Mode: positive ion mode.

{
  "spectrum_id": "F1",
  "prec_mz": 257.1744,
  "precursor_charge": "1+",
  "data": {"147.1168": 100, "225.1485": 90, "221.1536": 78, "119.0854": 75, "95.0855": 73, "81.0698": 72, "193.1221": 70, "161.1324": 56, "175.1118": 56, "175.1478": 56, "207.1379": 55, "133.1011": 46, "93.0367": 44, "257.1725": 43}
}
C14H25O4+; most likely C14H24O4 as [M+H]+. No structure assigned. tR 3.3 min.
Peaks:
  257.1725 precursor
  225.1485 C13H21O3+ (loss of CH4O)
  221.1536 C14H21O2+ (loss of 2 H2O)
  207.1379 C13H19O2+ (loss of CH6O2)
  193.1221 C12H17O2+ (loss of C2H8O2)
  175.1478 C13H19+ (loss of CH6O4)
  175.1118 C12H15O+ (loss of C2H10O3)
  161.1324 C12H17+ (loss of C2H8O4)
  147.1168 C11H15+ (loss of C3H10O4)
  133.1011 C10H13+ (loss of C4H12O4)
  119.0854 C9H11+ (loss of C5H14O4)
  95.0855 C7H11+ (loss of C7H14O4)
  81.0698 C6H9+ (loss of C8H16O4)

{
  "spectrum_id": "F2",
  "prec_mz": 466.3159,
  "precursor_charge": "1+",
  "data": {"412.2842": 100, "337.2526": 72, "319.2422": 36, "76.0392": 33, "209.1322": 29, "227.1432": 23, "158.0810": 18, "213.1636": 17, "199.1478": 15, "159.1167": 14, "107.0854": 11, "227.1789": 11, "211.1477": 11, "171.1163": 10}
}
[M+H]+, C26H43NO6, CC(CCC(=O)NCC(=O)O)C1CCC2C3C(O)CC4CC(O)CCC4(C)C3CC(O)C12C, glycocholic acid [level 2]. tR 3.2 min.
Peaks:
  412.2842 C26H38NO3+ (loss of 3 H2O)
  337.2526 C24H33O+ (loss of C2H11NO5)
  319.2422 C24H31+ (loss of C2H13NO6)
  227.1789 C17H23+
  227.1432 C16H19O+
  213.1636 C16H21+
  211.1477 C16H19+
  209.1322 C16H17+
  199.1478 C15H19+
  171.1163 C13H15+
  159.1167 C12H15+
  158.0810 C7H12NO3+ (*C(C)CCC(=O)NCC(=O)O)
  107.0854 C8H11+
  76.0392 C2H6NO2+

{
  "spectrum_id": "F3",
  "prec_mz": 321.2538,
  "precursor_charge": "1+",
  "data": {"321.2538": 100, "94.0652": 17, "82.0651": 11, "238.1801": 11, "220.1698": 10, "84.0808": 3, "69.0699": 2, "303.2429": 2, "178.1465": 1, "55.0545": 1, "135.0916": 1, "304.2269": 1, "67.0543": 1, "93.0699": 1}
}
Tentative composition C19H33N2O2+. tR 3.3 min.
Peaks:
  321.2538 precursor
  304.2269 C19H30NO2+ (loss of NH3)
  303.2429 C19H31N2O+ (loss of H2O)
  238.1801 C14H24NO2+ (loss of C5H9N)
  220.1698 C14H22NO+ (loss of C5H11NO)
  135.0916 C8H11N2+ (loss of C11H22O2)
  94.0652 C6H8N+
  84.0808 C5H10N+
  82.0651 C5H8N+
  69.0699 C5H9+
  67.0543 C5H7+
  55.0545 C4H7+

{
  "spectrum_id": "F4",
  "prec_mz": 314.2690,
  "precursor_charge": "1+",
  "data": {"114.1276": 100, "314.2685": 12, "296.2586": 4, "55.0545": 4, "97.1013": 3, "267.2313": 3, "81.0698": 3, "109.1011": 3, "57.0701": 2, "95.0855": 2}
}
Tentative composition C18H36NO3+. tR 3.2 min.
Peaks:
  314.2685 precursor
  296.2586 C18H34NO2+ (loss of H2O)
  114.1276 C7H16N+
  55.0545 C4H7+

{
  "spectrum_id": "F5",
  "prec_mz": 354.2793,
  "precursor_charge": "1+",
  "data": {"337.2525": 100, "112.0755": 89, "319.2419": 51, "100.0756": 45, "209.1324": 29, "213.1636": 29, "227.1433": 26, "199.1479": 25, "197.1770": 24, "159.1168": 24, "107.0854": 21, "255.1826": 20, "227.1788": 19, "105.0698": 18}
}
The ion is C24H36NO+. tR 3.2 min.
Peaks:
  337.2525 C24H33O+ (loss of NH3)
  319.2419 C24H31+ (loss of H2O + NH3)
  227.1788 C17H23+ (loss of C7H13NO)
  227.1433 C16H19O+ (loss of C8H17N)
  213.1636 C16H21+ (loss of C8H15NO)
  209.1324 C16H17+ (loss of C8H19NO)
  199.1479 C15H19+ (loss of C9H17NO)
  159.1168 C12H15+ (loss of C12H21NO)
  112.0755 C6H10NO+
  107.0854 C8H11+
  105.0698 C8H9+
  100.0756 C5H10NO+

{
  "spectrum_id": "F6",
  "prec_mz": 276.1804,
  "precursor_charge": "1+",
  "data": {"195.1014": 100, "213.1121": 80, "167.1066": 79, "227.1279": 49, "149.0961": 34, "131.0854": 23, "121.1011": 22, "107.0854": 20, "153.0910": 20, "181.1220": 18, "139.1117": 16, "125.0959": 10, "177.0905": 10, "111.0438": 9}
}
C13H26NO5+; most likely C13H22O5 as [M+NH4]+. No structure assigned. tR 3.2 min.
Peaks:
  227.1279 C12H19O4+ (loss of CH7NO)
  213.1121 C11H17O4+ (loss of C2H9NO)
  195.1014 C11H15O3+ (loss of C2H11NO2)
  181.1220 C11H17O2+ (loss of C2H9NO3)
  177.0905 C11H13O2+ (loss of C2H13NO3)
  167.1066 C10H15O2+ (loss of C3H11NO3)
  149.0961 C10H13O+ (loss of C3H13NO4)
  139.1117 C9H15O+ (loss of C4H11NO4)
  131.0854 C10H11+ (loss of C3H15NO5)
  125.0959 C8H13O+ (loss of C5H13NO4)
  111.0438 C6H7O2+ (loss of C7H19NO3)
  107.0854 C8H11+ (loss of C5H15NO5)
Ranked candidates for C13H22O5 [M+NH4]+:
  dimethyl 4-oxoundecanedioate, COC(=O)CCCCCCC(=O)CCC(=O)OC 0.43
  dimethyl 6-oxoundecanedioate, COC(=O)CCCCC(=O)CCCCC(=O)OC 0.09
  dimethyl 5-oxoundecanedioate, COC(=O)CCCCCC(=O)CCCC(=O)OC 0.06
  dimethyl 2-(4-oxobutyl)heptanedioate, COC(=O)CCCCC(CCCC=O)C(=O)OC 0.06
  not listed 0.36

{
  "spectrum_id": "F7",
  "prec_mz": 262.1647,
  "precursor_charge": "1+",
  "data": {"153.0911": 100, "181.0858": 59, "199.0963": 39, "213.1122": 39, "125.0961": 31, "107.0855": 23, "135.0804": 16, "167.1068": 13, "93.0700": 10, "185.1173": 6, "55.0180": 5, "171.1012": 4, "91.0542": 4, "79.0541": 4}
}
C12H24NO5+; most likely C12H20O5 as [M+NH4]+. No structure assigned. tR 3.1 min.
Peaks:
  213.1122 C11H17O4+ (loss of CH7NO)
  199.0963 C10H15O4+ (loss of C2H9NO)
  185.1173 C10H17O3+ (loss of C2H7NO2)
  181.0858 C10H13O3+ (loss of C2H11NO2)
  171.1012 C9H15O3+ (loss of C3H9NO2)
  167.1068 C10H15O2+ (loss of C2H9NO3)
  153.0911 C9H13O2+ (loss of C3H11NO3)
  135.0804 C9H11O+ (loss of C3H13NO4)
  125.0961 C8H13O+ (loss of C4H11NO4)
  107.0855 C8H11+ (loss of C4H13NO5)
  93.0700 C7H9+ (loss of C5H15NO5)
  55.0180 C3H3O+
Ranked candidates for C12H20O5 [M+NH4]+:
  dimethyl 4-oxodecanedioate, COC(=O)CCCCCC(=O)CCC(=O)OC 0.42
  dimethyl 5-oxodecanedioate, COC(=O)CCCCC(=O)CCCC(=O)OC 0.04
  not listed 0.54

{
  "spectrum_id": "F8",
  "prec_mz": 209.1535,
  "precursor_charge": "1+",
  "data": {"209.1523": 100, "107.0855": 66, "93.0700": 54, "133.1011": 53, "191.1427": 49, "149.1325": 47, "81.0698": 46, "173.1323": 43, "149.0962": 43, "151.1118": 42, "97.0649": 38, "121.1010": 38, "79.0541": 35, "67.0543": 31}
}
The ion is C13H21O2+. tR 3.3 min.
Peaks:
  209.1523 precursor
  191.1427 C13H19O+ (loss of H2O)
  173.1323 C13H17+ (loss of 2 H2O)
  151.1118 C10H15O+ (loss of C3H6O)
  149.1325 C11H17+ (loss of C2H4O2)
  149.0962 C10H13O+ (loss of C3H8O)
  133.1011 C10H13+ (loss of C3H8O2)
  107.0855 C8H11+ (loss of C5H10O2)
  97.0649 C6H9O+ (loss of C7H12O)
  93.0700 C7H9+ (loss of C6H12O2)
  81.0698 C6H9+ (loss of C7H12O2)
  79.0541 C6H7+ (loss of C7H14O2)
  67.0543 C5H7+ (loss of C8H14O2)

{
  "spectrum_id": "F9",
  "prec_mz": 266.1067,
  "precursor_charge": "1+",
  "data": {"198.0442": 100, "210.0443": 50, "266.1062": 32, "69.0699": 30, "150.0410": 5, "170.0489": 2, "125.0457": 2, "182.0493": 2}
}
C11H16N5OS+; most likely C11H15N5OS as [M+H]+. No structure assigned. Class: Imidazopyrimidines. tR 3.1 min.
Peaks:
  266.1062 precursor
  210.0443 C7H8N5OS+ (loss of C4H8)
  198.0442 C6H8N5OS+ (loss of C5H8)
  150.0410 C5H4N5O+ (loss of C6H12S)
  69.0699 C5H9+ (loss of C6H7N5OS)
Ranked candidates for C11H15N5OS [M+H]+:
  CSc1nc(NCC=C(C)C)c2[nH]c(=O)[nH]c2n1 (in silico) 0.14
  not listed 0.86

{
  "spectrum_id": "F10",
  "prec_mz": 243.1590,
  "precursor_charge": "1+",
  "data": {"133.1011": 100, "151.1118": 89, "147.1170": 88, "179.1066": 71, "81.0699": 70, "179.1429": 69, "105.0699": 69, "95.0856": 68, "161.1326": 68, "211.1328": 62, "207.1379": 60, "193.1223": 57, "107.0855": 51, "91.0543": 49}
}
No annotation. tR 3.1 min.

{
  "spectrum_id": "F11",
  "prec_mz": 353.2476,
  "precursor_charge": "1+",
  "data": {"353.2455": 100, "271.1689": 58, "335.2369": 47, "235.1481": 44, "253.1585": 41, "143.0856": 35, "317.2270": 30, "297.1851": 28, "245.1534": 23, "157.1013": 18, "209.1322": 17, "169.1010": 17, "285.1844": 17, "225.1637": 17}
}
The ion is C24H33O2+. Class: Steroids and steroid derivatives. tR 3.2 min.
Peaks:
  353.2455 precursor
  335.2369 C24H31O+ (loss of H2O)
  317.2270 C24H29+ (loss of 2 H2O)
  297.1851 C20H25O2+ (loss of C4H8)
  285.1844 C19H25O2+ (loss of C5H8)
  271.1689 C18H23O2+ (loss of C6H10)
  253.1585 C18H21O+ (loss of C6H12O)
  245.1534 C16H21O2+ (loss of C8H12)
  235.1481 C18H19+ (loss of C6H14O2)
  225.1637 C17H21+ (loss of C7H12O2)
  209.1322 C16H17+ (loss of C8H16O2)
  169.1010 C13H13+ (loss of C11H20O2)
  157.1013 C12H13+ (loss of C12H20O2)
  143.0856 C11H11+

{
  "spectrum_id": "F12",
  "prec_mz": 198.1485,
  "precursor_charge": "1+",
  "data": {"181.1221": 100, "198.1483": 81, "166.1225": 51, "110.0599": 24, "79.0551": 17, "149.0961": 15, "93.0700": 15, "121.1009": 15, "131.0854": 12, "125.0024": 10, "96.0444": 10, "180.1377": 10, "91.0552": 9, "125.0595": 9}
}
The ion is C11H20NO2+. tR 3.3 min.
Peaks:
  198.1483 precursor
  181.1221 C11H17O2+ (loss of NH3)
  180.1377 C11H18NO+ (loss of H2O)
  166.1225 C10H16NO+ (loss of CH4O)
  149.0961 C10H13O+ (loss of CH7NO)
  131.0854 C10H11+ (loss of CH9NO2)
  125.0595 C7H9O2+ (loss of C4H11N)
  110.0599 C6H8NO+ (loss of C5H12O)
  96.0444 C5H6NO+ (loss of C6H14O)
  93.0700 C7H9+ (loss of C4H11NO2)
  91.0552 C7H7+ (loss of C4H13NO2)
  79.0551 C6H7+ (loss of C5H13NO2)

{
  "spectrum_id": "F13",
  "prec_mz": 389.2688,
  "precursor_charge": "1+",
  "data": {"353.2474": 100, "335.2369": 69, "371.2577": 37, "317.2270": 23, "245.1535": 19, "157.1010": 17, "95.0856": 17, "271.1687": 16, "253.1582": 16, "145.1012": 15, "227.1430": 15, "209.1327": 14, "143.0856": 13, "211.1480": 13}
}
The ion is C24H37O4+. Class: Steroids and steroid derivatives. tR 3.2 min.
Peaks:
  371.2577 C24H35O3+ (loss of H2O)
  353.2474 C24H33O2+ (loss of 2 H2O)
  335.2369 C24H31O+ (loss of 3 H2O)
  317.2270 C24H29+ (loss of H8O4)
  271.1687 C18H23O2+ (loss of C6H14O2)
  245.1535 C16H21O2+ (loss of C8H16O2)
  227.1430 C16H19O+ (loss of C8H18O3)
  211.1480 C16H19+ (loss of C8H18O4)
  209.1327 C16H17+ (loss of C8H20O4)
  157.1010 C12H13+
  145.1012 C11H13+
  143.0856 C11H11+
  95.0856 C7H11+

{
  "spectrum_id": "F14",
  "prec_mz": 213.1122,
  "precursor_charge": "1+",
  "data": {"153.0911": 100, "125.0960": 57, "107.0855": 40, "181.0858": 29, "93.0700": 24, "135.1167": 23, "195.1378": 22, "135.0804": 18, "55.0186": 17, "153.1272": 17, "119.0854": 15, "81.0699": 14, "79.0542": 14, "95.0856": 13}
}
The ion is C11H17O4+. May be an in-source fragment. tR 3.1 min.
Peaks:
  181.0858 C10H13O3+ (loss of CH4O)
  153.0911 C9H13O2+ (loss of C2H4O2)
  135.1167 C10H15+ (loss of CH2O4)
  135.0804 C9H11O+ (loss of C2H6O3)
  125.0960 C8H13O+ (loss of C3H4O3)
  119.0854 C9H11+ (loss of C2H6O4)
  107.0855 C8H11+ (loss of C3H6O4)
  95.0856 C7H11+ (loss of C4H6O4)
  93.0700 C7H9+ (loss of C4H8O4)
  81.0699 C6H9+ (loss of C5H8O4)
  79.0542 C6H7+ (loss of C5H10O4)
  55.0186 C3H3O+ (loss of C8H14O3)

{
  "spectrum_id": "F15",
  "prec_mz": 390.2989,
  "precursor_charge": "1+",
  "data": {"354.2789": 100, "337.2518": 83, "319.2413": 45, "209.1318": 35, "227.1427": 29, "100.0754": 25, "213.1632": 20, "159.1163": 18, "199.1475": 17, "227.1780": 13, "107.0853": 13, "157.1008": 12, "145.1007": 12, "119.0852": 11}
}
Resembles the [M+H-H2O]+ spectrum of glycocholic acid (CC(CCC(=O)NCC(=O)O)C1CCC2C3C(O)CC4CC(O)CCC4(C)C3CC(O)C12C, m/z 448.3057); the precursor differs by -C2H2O2. 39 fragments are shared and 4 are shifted. That gives C24H40NO3+. tR 3.2 min.
Peaks:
  354.2789 C24H36NO+ (loss of 2 H2O)
  337.2518 C24H33O+ (loss of 2 H2O + NH3)
  319.2413 C24H31+ (loss of H9NO3)
  213.1632 C16H21+ (loss of C8H19NO3)
  209.1318 C16H17+ (loss of C8H23NO3)
  199.1475 C15H19+ (loss of C9H21NO3)
  159.1163 C12H15+
  157.1008 C12H13+
  145.1007 C11H13+
  119.0852 C9H11+
  107.0853 C8H11+
  100.0754 C5H10NO+

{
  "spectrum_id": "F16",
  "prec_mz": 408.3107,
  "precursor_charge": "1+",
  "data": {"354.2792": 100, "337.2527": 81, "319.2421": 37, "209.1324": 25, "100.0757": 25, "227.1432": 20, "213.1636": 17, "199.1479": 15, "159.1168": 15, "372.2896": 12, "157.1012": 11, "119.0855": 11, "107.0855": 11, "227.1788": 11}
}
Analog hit: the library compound | CC(C)CNC(=O)CCC(C)C1CCC2C3C(O)CC4CC(O)CCC4(C)C3CC(O)C12C | [M+H]+ | delta -56.0626 | -C4H8. 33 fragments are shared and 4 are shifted. Formula C24H41NO4, [M+H]+. The formula is firmer than the structure. tR 3.2 min.
Peaks:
  372.2896 C24H38NO2+ (loss of 2 H2O)
  354.2792 C24H36NO+ (loss of 3 H2O)
  337.2527 C24H33O+ (loss of H9NO3)
  319.2421 C24H31+ (loss of H11NO4)
  213.1636 C16H21+ (loss of C8H21NO4)
  209.1324 C16H17+ (loss of C8H25NO4)
  199.1479 C15H19+
  159.1168 C12H15+
  157.1012 C12H13+
  119.0855 C9H11+
  107.0855 C8H11+
  100.0757 C5H10NO+

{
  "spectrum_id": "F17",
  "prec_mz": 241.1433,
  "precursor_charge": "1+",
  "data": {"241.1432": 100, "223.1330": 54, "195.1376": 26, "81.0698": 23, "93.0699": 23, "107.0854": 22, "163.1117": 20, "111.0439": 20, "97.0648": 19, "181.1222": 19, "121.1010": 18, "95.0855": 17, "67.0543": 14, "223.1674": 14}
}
C13H21O4+; most likely C13H20O4 as [M+H]+. No structure assigned. tR 3.2 min.
Peaks:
  241.1432 precursor
  223.1330 C13H19O3+ (loss of H2O)
  195.1376 C12H19O2+ (loss of CH2O2)
  181.1222 C11H17O2+ (loss of C2H4O2)
  163.1117 C11H15O+ (loss of C2H6O3)
  111.0439 C6H7O2+ (loss of C7H14O2)
  107.0854 C8H11+ (loss of C5H10O4)
  97.0648 C6H9O+ (loss of C7H12O3)
  95.0855 C7H11+ (loss of C6H10O4)
  93.0699 C7H9+ (loss of C6H12O4)
  81.0698 C6H9+ (loss of C7H12O4)
  67.0543 C5H7+ (loss of C8H14O4)

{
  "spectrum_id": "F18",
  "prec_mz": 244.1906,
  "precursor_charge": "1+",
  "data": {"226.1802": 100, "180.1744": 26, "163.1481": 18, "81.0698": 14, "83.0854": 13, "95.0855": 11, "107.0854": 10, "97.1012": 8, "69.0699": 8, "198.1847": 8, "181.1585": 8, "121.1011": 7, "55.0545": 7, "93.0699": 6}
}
C13H26NO3+; most likely C13H25NO3 as [M+H]+. No structure assigned. Class: Fatty Acyls. tR 3.1 min.
Peaks:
  226.1802 C13H24NO2+ (loss of H2O)
  198.1847 C12H24NO+ (loss of CH2O2)
  181.1585 C12H21O+ (loss of CH5NO2)
  180.1744 C12H22N+ (loss of CH2O2 + H2O)
  163.1481 C12H19+ (loss of CH7NO3)
  107.0854 C8H11+ (loss of C5H15NO3)
  97.1012 C7H13+ (loss of C6H13NO3)
  95.0855 C7H11+ (loss of C6H15NO3)
  93.0699 C7H9+ (loss of C6H17NO3)
  83.0854 C6H11+ (loss of C7H15NO3)
  81.0698 C6H9+ (loss of C7H17NO3)
  69.0699 C5H9+ (loss of C8H17NO3)
  55.0545 C4H7+ (loss of C9H19NO3)
Ranked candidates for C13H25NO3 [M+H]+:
  13-amino-13-oxotridecanoic acid, NC(=O)CCCCCCCCCCCC(=O)O (in silico) 0.21
  not listed 0.79

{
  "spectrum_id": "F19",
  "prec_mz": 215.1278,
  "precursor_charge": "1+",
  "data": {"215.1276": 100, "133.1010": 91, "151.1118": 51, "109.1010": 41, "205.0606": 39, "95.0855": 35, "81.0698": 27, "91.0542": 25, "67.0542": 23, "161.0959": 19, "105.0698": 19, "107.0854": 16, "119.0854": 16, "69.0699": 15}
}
Level 3: related to FA 12:2;O2, with -CH2 (-14.0157 Da). 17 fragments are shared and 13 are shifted. So [M+H]+ of C11H18O4. The formula is firmer than the structure. tR 3.2 min.
Peaks:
  215.1276 precursor
  161.0959 C11H13O+ (loss of 3 H2O)
  151.1118 C10H15O+ (loss of CH2O2 + H2O)
  133.1010 C10H13+ (loss of CH6O4)
  119.0854 C9H11+ (loss of C2H8O4)
  109.1010 C8H13+ (loss of C3H6O4)
  107.0854 C8H11+ (loss of C3H8O4)
  105.0698 C8H9+ (loss of C3H10O4)
  95.0855 C7H11+ (loss of C4H8O4)
  91.0542 C7H7+ (loss of C4H12O4)
  81.0698 C6H9+ (loss of C5H10O4)
  69.0699 C5H9+ (loss of C6H10O4)
  67.0542 C5H7+ (loss of C6H12O4)

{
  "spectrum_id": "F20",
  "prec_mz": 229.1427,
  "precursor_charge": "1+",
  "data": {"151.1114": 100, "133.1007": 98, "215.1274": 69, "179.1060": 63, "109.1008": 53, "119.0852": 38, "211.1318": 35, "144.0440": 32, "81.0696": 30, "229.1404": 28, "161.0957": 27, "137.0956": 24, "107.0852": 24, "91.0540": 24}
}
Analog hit: 10-Methoxy-10-oxodecanoic acid | COC(=O)CCCCCCCCC(=O)O | [M+H]+ | delta +12.0000 | +C. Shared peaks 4, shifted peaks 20. Likely C12H20O4, observed as [M+H]+. Treat the relationship as a lead only. tR 3.2 min.
Peaks:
  215.1274 C11H19O4+ (loss of CH2)
  179.1060 C11H15O2+ (loss of CH6O2)
  161.0957 C11H13O+ (loss of CH8O3)
  151.1114 C10H15O+ (loss of C2H6O3)
  133.1007 C10H13+ (loss of C2H8O4)
  119.0852 C9H11+ (loss of C3H10O4)
  109.1008 C8H13+ (loss of C4H8O4)
  107.0852 C8H11+ (loss of C4H10O4)
  91.0540 C7H7+ (loss of C5H14O4)
  81.0696 C6H9+ (loss of C6H12O4)

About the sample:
Organism or sample type: Labrenzia alba
Acquired on: Q Exactive Plus
Preparation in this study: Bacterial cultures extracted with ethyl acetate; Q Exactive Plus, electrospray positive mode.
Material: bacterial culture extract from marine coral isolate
Method: Q Exactive Plus, positive ESI
Extract: ethyl acetate
Title: 18 Bacterial Strains 03092020
Accession: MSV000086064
